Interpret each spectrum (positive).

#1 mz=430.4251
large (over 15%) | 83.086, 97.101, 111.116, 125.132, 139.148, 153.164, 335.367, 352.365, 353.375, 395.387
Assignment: Ion C26H56NO3+, likely [M+NH4]+ of C26H52O3; structure open. Estimated probability 0.95. RT 1038 s.
Assigned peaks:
m/z 83.086 C6H11+
m/z 97.101 C7H13+
m/z 111.116 C8H15+
m/z 125.132 C9H17+
m/z 139.148 C10H19+
m/z 153.164 C11H21+
m/z 335.367 C24H47+ (C2H9NO3 lost)
m/z 395.387 C26H51O2+ (H2O + NH3 lost)

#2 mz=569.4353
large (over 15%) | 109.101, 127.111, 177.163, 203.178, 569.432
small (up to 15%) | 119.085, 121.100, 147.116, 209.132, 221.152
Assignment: Ion C40H57O2+, likely [M+H]+ of C40H56O2; structure open. Estimated probability 0.91. RT 1040 s.
Structure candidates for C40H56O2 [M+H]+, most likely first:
0.30 Zeaxanthin, CC(C=CC=C(C)C=CC1=C(C)CC(O)CC1(C)C)=CC=CC=C(C)C=CC=C(C)C=CC1=C(C)CC(O)CC1(C)C
0.05 CC(C=CC=C(C)C=CC1=C(C)CCCC1(C)C)=CC=CC=C(C)C=CC=C(C)C1=CC2C(C)(C)CC(O)CC2(C)O1
0.04 Cryptocapsin, CC(C=CC=C(C)C=CC(=O)C1(C)CC(O)CC1(C)C)=CC=CC=C(C)C=CC=C(C)C=CC1=C(C)CCCC1(C)C
0.61 something else
Assigned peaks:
m/z 109.101 C8H13+
m/z 119.085 C9H11+
m/z 127.111 C8H15O+
m/z 147.116 C11H15+
m/z 177.163 C13H21+
m/z 203.178 C15H23+
m/z 209.132 C16H17+
m/z 569.432 C40H57O2+ precursor

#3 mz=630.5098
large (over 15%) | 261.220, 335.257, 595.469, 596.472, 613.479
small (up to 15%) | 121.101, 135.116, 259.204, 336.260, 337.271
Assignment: diacylglycerol; DG 18:3_18:3; C39H64O5; [M+NH4]+. Double-bond positions are not determined. RT 1050 s.
Assigned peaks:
m/z 259.204 C18H27O+
m/z 261.220 C18H29O+
m/z 335.257 C21H35O3+
m/z 595.469 C39H63O4+ (H2O + NH3 lost)
m/z 613.479 C39H65O5+ (NH3 lost)

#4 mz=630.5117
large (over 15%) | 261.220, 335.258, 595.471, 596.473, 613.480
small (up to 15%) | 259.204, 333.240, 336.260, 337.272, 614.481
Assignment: Lipid: DG 18:3_18:3 (C39H64O5, [M+NH4]+). RT 1051 s.
Assigned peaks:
m/z 259.204 C18H27O+
m/z 261.220 C18H29O+
m/z 333.240 C21H33O3+
m/z 335.258 C21H35O3+
m/z 337.272 C21H37O3+
m/z 595.471 C39H63O4+ (H2O + NH3 lost)
m/z 613.480 C39H65O5+ (NH3 lost)

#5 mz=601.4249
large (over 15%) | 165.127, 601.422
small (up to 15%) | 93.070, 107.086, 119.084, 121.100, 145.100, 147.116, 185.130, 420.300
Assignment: Composition C40H57O4+; not identified further. Estimated probability 1.00. RT 1052 s.
Assigned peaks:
m/z 93.070 C7H9+
m/z 107.086 C8H11+
m/z 147.116 C11H15+
m/z 165.127 C11H17O+
m/z 420.300 C29H40O2+•
m/z 601.422 C40H57O4+ precursor

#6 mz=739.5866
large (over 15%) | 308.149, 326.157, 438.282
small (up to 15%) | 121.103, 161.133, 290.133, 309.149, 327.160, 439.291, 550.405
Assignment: Unknown. RT 1055 s.

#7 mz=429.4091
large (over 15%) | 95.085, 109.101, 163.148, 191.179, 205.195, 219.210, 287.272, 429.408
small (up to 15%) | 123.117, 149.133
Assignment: Composition C30H53O+; not identified further. Estimated probability 0.99. RT 1058 s.
Assigned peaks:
m/z 95.085 C7H11+
m/z 109.101 C8H13+
m/z 163.148 C12H19+
m/z 191.179 C14H23+
m/z 205.195 C15H25+
m/z 219.210 C16H27+
m/z 287.272 C21H35+ (C9H18O lost)
m/z 429.408 C30H53O+ precursor

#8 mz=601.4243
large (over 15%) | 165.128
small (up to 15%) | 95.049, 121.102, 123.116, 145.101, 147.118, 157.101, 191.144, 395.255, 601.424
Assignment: Composition C40H57O4+; not identified further. Estimated probability 1.00. RT 1066 s.
Assigned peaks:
m/z 95.049 C6H7O+
m/z 145.101 C11H13+
m/z 157.101 C12H13+
m/z 165.128 C11H17O+
m/z 395.255 C26H35O3+
m/z 601.424 C40H57O4+ precursor

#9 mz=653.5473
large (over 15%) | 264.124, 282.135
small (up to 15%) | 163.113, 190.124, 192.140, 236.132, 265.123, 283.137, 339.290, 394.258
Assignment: Not annotated. RT 1071 s.

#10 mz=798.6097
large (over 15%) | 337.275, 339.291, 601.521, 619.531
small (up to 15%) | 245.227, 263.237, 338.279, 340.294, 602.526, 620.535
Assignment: The ion is best explained as C45H84NO10+. RT 1074 s.
Assigned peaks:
m/z 263.237 C18H31O+
m/z 337.275 C24H35N+•
m/z 339.291 C24H37N+•
m/z 601.521 C42H67NO+•

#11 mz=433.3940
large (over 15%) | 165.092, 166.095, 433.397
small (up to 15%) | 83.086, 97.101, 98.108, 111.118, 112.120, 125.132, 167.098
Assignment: No annotation. RT 1078 s.

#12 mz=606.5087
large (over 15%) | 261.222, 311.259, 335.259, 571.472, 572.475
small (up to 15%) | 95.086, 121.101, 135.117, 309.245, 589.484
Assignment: Composition C37H68NO5+; not identified further. Class: Glycerolipids. Estimated probability 1.00. RT 1081 s.
Assigned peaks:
m/z 95.086 C7H11+
m/z 261.222 C18H29O+
m/z 311.259 C22H33N+•
m/z 335.259 C21H35O3+
m/z 571.472 C37H63O4+ (H2O + NH3 lost)

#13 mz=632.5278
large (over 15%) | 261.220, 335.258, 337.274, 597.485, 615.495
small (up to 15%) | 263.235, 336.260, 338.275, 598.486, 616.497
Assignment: Ion C39H70NO5+, likely [M+NH4]+ of C39H66O5; structure open. Estimated probability 0.98. RT 1093 s.
Assigned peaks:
m/z 261.220 C18H29O+
m/z 335.258 C21H35O3+
m/z 337.274 C21H37O3+
m/z 597.485 C39H65O4+ (H2O + NH3 lost)
m/z 615.495 C39H67O5+ (NH3 lost)

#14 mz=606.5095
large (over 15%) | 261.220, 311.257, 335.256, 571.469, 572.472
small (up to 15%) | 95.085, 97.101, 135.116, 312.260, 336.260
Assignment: DG 16:1_18:3, C37H64O5, [M+NH4]+; diacylglycerol by its class-specific fragments. RT 1100 s.
Assigned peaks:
m/z 95.085 C7H11+
m/z 97.101 C7H13+
m/z 261.220 C18H29O+
m/z 311.257 C19H35O3+
m/z 335.256 C21H35O3+
m/z 571.469 C37H63O4+ (H2O + NH3 lost)

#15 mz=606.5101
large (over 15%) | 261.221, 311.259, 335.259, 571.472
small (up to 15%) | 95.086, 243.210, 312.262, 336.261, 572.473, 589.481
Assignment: diacylglycerol; DG 16:1_18:3; C37H64O5; [M+NH4]+. RT 1106 s.
Assigned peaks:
m/z 243.210 C18H27+
m/z 261.221 C18H29O+
m/z 311.259 C19H35O3+
m/z 571.472 C37H63O4+ (H2O + NH3 lost)
m/z 589.481 C37H65O5+ (NH3 lost)

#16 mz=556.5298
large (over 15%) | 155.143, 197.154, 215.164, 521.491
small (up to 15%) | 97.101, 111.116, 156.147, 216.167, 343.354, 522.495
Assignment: Composition C34H70NO4+; not identified further. Estimated probability 0.99. RT 1110 s.
Assigned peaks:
m/z 97.101 C7H13+
m/z 111.116 C8H15+
m/z 155.143 C10H19O+
m/z 197.154 C12H21O2+
m/z 215.164 C12H23O3+
m/z 521.491 C34H65O3+ (H2O + NH3 lost)

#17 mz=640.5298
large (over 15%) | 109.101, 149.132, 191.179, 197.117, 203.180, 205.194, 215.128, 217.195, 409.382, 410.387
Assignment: Ion C41H70NO4+, likely [M+NH4]+ of C41H66O4; structure open. Class: Prenol lipids. Estimated probability 0.95. RT 1110 s.
Assigned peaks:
m/z 109.101 C8H13+
m/z 191.179 C14H23+
m/z 197.117 C11H17O3+
m/z 203.180 C15H23+
m/z 205.194 C15H25+
m/z 215.128 C11H19O4+
m/z 217.195 C16H25+
m/z 409.382 C30H49+

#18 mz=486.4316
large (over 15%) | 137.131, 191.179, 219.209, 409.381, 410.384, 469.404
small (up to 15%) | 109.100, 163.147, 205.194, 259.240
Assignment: Ion C32H56NO2+, likely [M+NH4]+ of C32H52O2; structure open. Class: Prenol lipids. Estimated probability 0.94. RT 1125 s.
Structure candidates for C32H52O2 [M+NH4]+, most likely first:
0.19 lupeol acetate, C=C(C)C1CCC2(C)CCC3(C)C(CCC4C5(C)CCC(OC(C)=O)C(C)(C)C5CCC43C)C12
0.12 taraxasterol acetate, C=C1CCC2(C)CCC3(C)C(CCC4C5(C)CCC(OC(C)=O)C(C)(C)C5CCC43C)C2C1C
0.09 Germanicol acetate, CC(=O)OC1CCC2(C)C(CCC3(C)C2CCC2C4=CC(C)(C)CCC4(C)CCC23C)C1(C)C
0.60 something else
Assigned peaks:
m/z 109.100 C8H13+
m/z 137.131 C10H17+
m/z 163.147 C12H19+
m/z 191.179 C14H23+
m/z 205.194 C15H25+
m/z 409.381 C30H49+ (C2H7NO2 lost)
m/z 469.404 C32H53O2+ (NH3 lost)

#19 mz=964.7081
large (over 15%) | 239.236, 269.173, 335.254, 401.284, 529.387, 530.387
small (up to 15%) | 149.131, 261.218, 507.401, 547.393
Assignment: Unassigned. RT 1125 s.

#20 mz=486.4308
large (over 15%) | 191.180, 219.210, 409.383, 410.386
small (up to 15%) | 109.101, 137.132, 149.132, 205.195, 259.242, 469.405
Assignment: Ion C32H56NO2+, likely [M+NH4]+ of C32H52O2; structure open. Class: Prenol lipids. Estimated probability 0.94. RT 1126 s.
Structure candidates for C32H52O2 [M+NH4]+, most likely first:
0.19 lupeol acetate, C=C(C)C1CCC2(C)CCC3(C)C(CCC4C5(C)CCC(OC(C)=O)C(C)(C)C5CCC43C)C12
0.12 taraxasterol acetate, C=C1CCC2(C)CCC3(C)C(CCC4C5(C)CCC(OC(C)=O)C(C)(C)C5CCC43C)C2C1C
0.09 Germanicol acetate, CC(=O)OC1CCC2(C)C(CCC3(C)C2CCC2C4=CC(C)(C)CCC4(C)CCC23C)C1(C)C
0.60 something else
Assigned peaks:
m/z 109.101 C8H13+
m/z 137.132 C10H17+
m/z 205.195 C15H25+
m/z 219.210 C16H27+
m/z 259.242 C19H31+
m/z 409.383 C30H49+ (C2H7NO2 lost)
m/z 469.405 C32H53O2+ (NH3 lost)

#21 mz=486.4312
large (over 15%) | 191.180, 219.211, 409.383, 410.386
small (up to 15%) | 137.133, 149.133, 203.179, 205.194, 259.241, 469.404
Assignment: Ion C32H56NO2+, likely [M+NH4]+ of C32H52O2; structure open. Estimated probability 0.94. RT 1126 s.
Structure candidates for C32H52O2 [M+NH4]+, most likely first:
0.19 lupeol acetate, C=C(C)C1CCC2(C)CCC3(C)C(CCC4C5(C)CCC(OC(C)=O)C(C)(C)C5CCC43C)C12
0.12 taraxasterol acetate, C=C1CCC2(C)CCC3(C)C(CCC4C5(C)CCC(OC(C)=O)C(C)(C)C5CCC43C)C2C1C
0.09 Germanicol acetate, CC(=O)OC1CCC2(C)C(CCC3(C)C2CCC2C4=CC(C)(C)CCC4(C)CCC23C)C1(C)C
0.60 something else
Assigned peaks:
m/z 137.133 C10H17+
m/z 191.180 C14H23+
m/z 203.179 C15H23+
m/z 205.194 C15H25+
m/z 219.211 C16H27+
m/z 259.241 C19H31+
m/z 409.383 C30H49+ (C2H7NO2 lost)
m/z 469.404 C32H53O2+ (NH3 lost)

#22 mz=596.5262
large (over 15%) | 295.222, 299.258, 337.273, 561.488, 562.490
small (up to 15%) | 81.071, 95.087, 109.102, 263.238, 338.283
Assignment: Lipid: DG 15:0_18:2 (C36H66O5, [M+NH4]+). RT 1143 s.
Assigned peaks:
m/z 81.071 C6H9+
m/z 109.102 C8H13+
m/z 299.258 C18H35O3+
m/z 337.273 C21H37O3+
m/z 561.488 C36H65O4+ (H2O + NH3 lost)

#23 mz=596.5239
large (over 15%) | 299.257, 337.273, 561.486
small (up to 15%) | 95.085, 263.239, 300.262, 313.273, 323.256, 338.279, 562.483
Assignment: Level 3: DG 15:0_18:2 | C36H66O5 | [M+NH4]+. RT 1151 s.
Assigned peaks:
m/z 95.085 C7H11+
m/z 299.257 C18H35O3+
m/z 313.273 C19H37O3+
m/z 323.256 C20H35O3+
m/z 337.273 C21H37O3+
m/z 561.486 C36H65O4+ (H2O + NH3 lost)
m/z 562.483 C35H64NO4+ (CH6O lost)

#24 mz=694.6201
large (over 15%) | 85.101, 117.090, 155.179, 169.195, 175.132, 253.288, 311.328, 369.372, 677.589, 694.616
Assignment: Ion C39H84NO8+, likely [M+NH4]+ of C39H80O8; structure open. Estimated probability 0.96. RT 1155 s.
Structure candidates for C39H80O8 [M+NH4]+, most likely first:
0.08 CCCCCCCCCCCCCCCCCCOC(C)COC(C)COC(C)COC(C)COC(C)COC(C)COC(C)CO
0.07 CCCCCCCCCCCCCCCCCCOCC(C)OCC(C)OCC(C)OCC(C)OCC(C)OCC(C)OCC(C)O (in silico)
0.85 something else
Assigned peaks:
m/z 85.101 C6H13+
m/z 155.179 C11H23+
m/z 169.195 C12H25+
m/z 175.132 C9H19O3+
m/z 253.288 C18H37+
m/z 369.372 C24H49O2+
m/z 677.589 C39H81O8+ (NH3 lost)
m/z 694.616 C39H84NO8+ precursor

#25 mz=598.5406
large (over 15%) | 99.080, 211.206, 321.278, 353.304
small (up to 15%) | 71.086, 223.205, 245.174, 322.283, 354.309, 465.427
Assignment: Ion C36H72NO5+, likely [M+NH4]+ of C36H68O5; structure open. Estimated probability 0.99. RT 1156 s.
Assigned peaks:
m/z 71.086 C5H11+
m/z 99.080 C6H11O+
m/z 211.206 C14H27O+
m/z 223.205 C15H27O+
m/z 245.174 C13H25O4+
m/z 321.278 C21H37O2+
m/z 353.304 C22H41O3+
m/z 465.427 C30H57O3+ (C6H15NO2 lost)

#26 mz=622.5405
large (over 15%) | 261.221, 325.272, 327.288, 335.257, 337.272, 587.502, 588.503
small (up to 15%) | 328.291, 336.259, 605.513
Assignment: Lipid: DG 17:0_18:3 (C38H68O5, [M+NH4]+). RT 1158 s.
Assigned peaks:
m/z 261.221 C18H29O+
m/z 325.272 C20H37O3+
m/z 327.288 C20H39O3+
m/z 335.257 C21H35O3+
m/z 337.272 C21H37O3+
m/z 587.502 C38H67O4+ (H2O + NH3 lost)
m/z 605.513 C38H69O5+ (NH3 lost)

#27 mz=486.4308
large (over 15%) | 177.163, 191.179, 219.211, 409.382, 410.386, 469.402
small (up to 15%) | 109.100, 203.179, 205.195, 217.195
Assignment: Composition C32H56NO2+; not identified further. Estimated probability 0.99. RT 1158 s.
Assigned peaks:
m/z 109.100 C8H13+
m/z 177.163 C13H21+
m/z 191.179 C14H23+
m/z 203.179 C15H23+
m/z 205.195 C15H25+
m/z 217.195 C16H25+
m/z 219.211 C16H27+
m/z 409.382 C30H49+ (C2H7NO2 lost)
m/z 469.402 C32H53O2+ (NH3 lost)

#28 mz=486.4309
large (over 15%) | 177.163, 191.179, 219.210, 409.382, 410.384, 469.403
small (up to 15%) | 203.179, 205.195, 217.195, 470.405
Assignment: Ion C32H56NO2+, likely [M+NH4]+ of C32H52O2; structure open. Class: Prenol lipids. Estimated probability 0.94. RT 1159 s.
Structure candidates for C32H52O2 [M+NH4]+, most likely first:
0.19 lupeol acetate, C=C(C)C1CCC2(C)CCC3(C)C(CCC4C5(C)CCC(OC(C)=O)C(C)(C)C5CCC43C)C12
0.12 taraxasterol acetate, C=C1CCC2(C)CCC3(C)C(CCC4C5(C)CCC(OC(C)=O)C(C)(C)C5CCC43C)C2C1C
0.09 Germanicol acetate, CC(=O)OC1CCC2(C)C(CCC3(C)C2CCC2C4=CC(C)(C)CCC4(C)CCC23C)C1(C)C
0.60 something else
Assigned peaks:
m/z 177.163 C13H21+
m/z 191.179 C14H23+
m/z 203.179 C15H23+
m/z 205.195 C15H25+
m/z 217.195 C16H25+
m/z 219.210 C16H27+
m/z 409.382 C30H49+ (C2H7NO2 lost)
m/z 469.403 C32H53O2+ (NH3 lost)

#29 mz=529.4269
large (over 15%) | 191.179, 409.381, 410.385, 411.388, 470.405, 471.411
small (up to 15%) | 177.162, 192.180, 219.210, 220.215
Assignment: No confident match or formula. RT 1161 s.

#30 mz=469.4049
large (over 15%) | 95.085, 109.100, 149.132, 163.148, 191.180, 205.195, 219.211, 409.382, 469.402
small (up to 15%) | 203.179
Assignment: Composition C32H53O2+; not identified further. Estimated probability 0.99. RT 1161 s.
Assigned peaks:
m/z 95.085 C7H11+
m/z 109.100 C8H13+
m/z 163.148 C12H19+
m/z 191.180 C14H23+
m/z 203.179 C15H23+
m/z 205.195 C15H25+
m/z 219.211 C16H27+
m/z 409.382 C30H49+ (C2H4O2 lost)
m/z 469.402 C32H53O2+ precursor

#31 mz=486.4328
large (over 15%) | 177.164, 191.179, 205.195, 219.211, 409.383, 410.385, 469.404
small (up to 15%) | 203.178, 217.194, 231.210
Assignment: Ion C32H56NO2+, likely [M+NH4]+ of C32H52O2; structure open. Estimated probability 0.94. RT 1163 s.
Structure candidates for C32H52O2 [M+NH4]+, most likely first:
0.19 lupeol acetate, C=C(C)C1CCC2(C)CCC3(C)C(CCC4C5(C)CCC(OC(C)=O)C(C)(C)C5CCC43C)C12
0.12 taraxasterol acetate, C=C1CCC2(C)CCC3(C)C(CCC4C5(C)CCC(OC(C)=O)C(C)(C)C5CCC43C)C2C1C
0.09 Germanicol acetate, CC(=O)OC1CCC2(C)C(CCC3(C)C2CCC2C4=CC(C)(C)CCC4(C)CCC23C)C1(C)C
0.60 something else
Assigned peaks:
m/z 177.164 C13H21+
m/z 191.179 C14H23+
m/z 203.178 C15H23+
m/z 205.195 C15H25+
m/z 217.194 C16H25+
m/z 219.211 C16H27+
m/z 231.210 C17H27+
m/z 409.383 C30H49+ (C2H7NO2 lost)
m/z 469.404 C32H53O2+ (NH3 lost)

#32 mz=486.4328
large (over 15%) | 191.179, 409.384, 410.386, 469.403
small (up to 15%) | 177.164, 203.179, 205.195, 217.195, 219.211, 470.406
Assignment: Ion C32H56NO2+, likely [M+NH4]+ of C32H52O2; structure open. Estimated probability 0.94. RT 1164 s.
Structure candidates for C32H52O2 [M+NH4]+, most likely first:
0.19 lupeol acetate, C=C(C)C1CCC2(C)CCC3(C)C(CCC4C5(C)CCC(OC(C)=O)C(C)(C)C5CCC43C)C12
0.12 taraxasterol acetate, C=C1CCC2(C)CCC3(C)C(CCC4C5(C)CCC(OC(C)=O)C(C)(C)C5CCC43C)C2C1C
0.09 Germanicol acetate, CC(=O)OC1CCC2(C)C(CCC3(C)C2CCC2C4=CC(C)(C)CCC4(C)CCC23C)C1(C)C
0.60 something else
Assigned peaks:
m/z 177.164 C13H21+
m/z 191.179 C14H23+
m/z 203.179 C15H23+
m/z 205.195 C15H25+
m/z 217.195 C16H25+
m/z 219.211 C16H27+
m/z 409.384 C30H49+ (C2H7NO2 lost)
m/z 469.403 C32H53O2+ (NH3 lost)

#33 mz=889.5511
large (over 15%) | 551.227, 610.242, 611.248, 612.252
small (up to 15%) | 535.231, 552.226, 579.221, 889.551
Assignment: Ion C54H73N4O7+, likely [M+H]+ of C54H72N4O7; structure open. Class: Tetrapyrroles and derivatives. Estimated probability 0.92. RT 1167 s.
Assigned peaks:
m/z 551.227 C32H31N4O5+
m/z 610.242 C34H34N4O7+•
m/z 611.248 C34H35N4O7+
m/z 889.551 C54H73N4O7+ precursor

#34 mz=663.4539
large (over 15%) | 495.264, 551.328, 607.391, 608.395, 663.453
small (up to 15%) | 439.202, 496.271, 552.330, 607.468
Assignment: [M+H]+, C42H63O4P, CC(C)(C)c1ccc(OP(=O)(Oc2ccc(C(C)(C)C)cc2C(C)(C)C)Oc2ccc(C(C)(C)C)cc2C(C)(C)C)c(C(C)(C)C)c1, Tris(2,4-di-tert-butylphenyl)phosphate [level 2]. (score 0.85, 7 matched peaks). RT 1168 s.
Assigned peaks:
m/z 439.202 C26H32O4P+
m/z 495.264 C30H40O4P+ (C12H24 lost)
m/z 551.328 C34H48O4P+ (C8H16 lost)
m/z 607.391 C38H56O4P+ (C4H8 lost)
m/z 663.453 C42H64O4P+ precursor

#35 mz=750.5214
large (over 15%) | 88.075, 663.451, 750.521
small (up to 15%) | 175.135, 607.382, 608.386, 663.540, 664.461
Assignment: No annotation. RT 1168 s.

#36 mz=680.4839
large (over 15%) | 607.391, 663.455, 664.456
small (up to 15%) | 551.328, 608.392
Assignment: Unassigned. RT 1172 s.

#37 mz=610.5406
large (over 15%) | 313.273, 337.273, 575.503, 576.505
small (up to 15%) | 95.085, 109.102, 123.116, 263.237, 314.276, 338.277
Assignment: Fragments are those of a diacylglycerol. Mass fits DG 16:0_18:2, C37H68O5, as [M+NH4]+. RT 1172 s.
Assigned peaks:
m/z 95.085 C7H11+
m/z 263.237 C18H31O+
m/z 313.273 C19H37O3+
m/z 337.273 C21H37O3+
m/z 575.503 C37H67O4+ (H2O + NH3 lost)

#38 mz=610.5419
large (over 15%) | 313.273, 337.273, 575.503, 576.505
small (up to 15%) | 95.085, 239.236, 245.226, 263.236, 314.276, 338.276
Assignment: DG 16:0_18:2, C37H68O5, [M+NH4]+; diacylglycerol by its class-specific fragments. RT 1174 s.
Assigned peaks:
m/z 263.236 C18H31O+
m/z 313.273 C19H37O3+
m/z 337.273 C21H37O3+
m/z 575.503 C37H67O4+ (H2O + NH3 lost)

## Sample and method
Organism or sample type: Euphorbia hirta
Acquired on: Maxis II q-TOF
Preparation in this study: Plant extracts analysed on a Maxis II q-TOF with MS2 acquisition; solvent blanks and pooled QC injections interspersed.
Dataset: Various plant parts
